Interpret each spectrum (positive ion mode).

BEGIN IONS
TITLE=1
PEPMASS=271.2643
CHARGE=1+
271.2632 100 precursor
57.0710 46 C4H9+
103.0760 39 C5H11O2+
71.0864 32 C5H11+
69.0709 21 C5H9+
117.0915 21 C6H13O2+
83.0864 16 C6H11+
85.1020 14 C6H13+
97.1018 12 C7H13+
55.0553 10 C4H7+
95.0861 9 C7H11+
81.0704 8 C6H9+
135.1169 7 C10H15+
131.1068 7 C7H15O2+
89.0605 6
97.0653 6 C6H9O+
121.1015 5 C9H13+
139.1121 5 C9H15O+
73.0657 5 C4H9O+
109.1017 5 C8H13+
115.0758 4 C6H11O2+
67.0552 4 C5H7+
93.0703 4 C7H9+
59.0503 4 C3H7O+
107.0863 4 C8H11+
111.0813 4 C7H11O+
125.0963 2 C8H13O+
101.0601 2 C5H9O2+
END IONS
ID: Ion C17H35O2+, likely [M+H]+ of C17H34O2; structure open. Class: Fatty Acyls. (p = 0.99). RT 17.4 min.
Structure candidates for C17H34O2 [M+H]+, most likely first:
Methyl hexadecanoate, CCCCCCCCCCCCCCCC(=O)OC (38%)
not listed (62%)

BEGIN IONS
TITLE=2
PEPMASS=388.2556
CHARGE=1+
89.0604 100 C4H9O2+
133.0862 66 C6H13O3+
177.1123 14 C8H17O4+
371.2270 4
87.0449 4
107.0709 3
END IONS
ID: Best structure, with high confidence: Octaethylene glycol, OCCOCCOCCOCCOCCOCCOCCOCCO (C16H34O9, [M+NH4]+). Class: Organooxygen compounds. (p = 0.91). RT 17.4 min.
Structure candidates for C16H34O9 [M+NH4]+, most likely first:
Octaethylene glycol, OCCOCCOCCOCCOCCOCCOCCOCCO (91%)
not listed (9%)

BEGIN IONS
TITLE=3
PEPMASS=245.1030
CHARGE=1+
83.0500 100 C5H7O+
245.1028 12 precursor
113.0603 12 C6H9O2+
143.0709 4
203.0924 4
END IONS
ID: The ion is C11H17O6+. (p = 0.99). RT 17.4 min.

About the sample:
Organism: Streptomyces coelicolor
Instrument: Diones UltiMate 3000
Study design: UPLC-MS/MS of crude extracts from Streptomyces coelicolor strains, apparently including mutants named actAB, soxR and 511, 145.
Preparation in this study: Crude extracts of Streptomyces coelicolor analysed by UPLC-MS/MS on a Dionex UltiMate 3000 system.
Data set: Streptomyces data August 2019
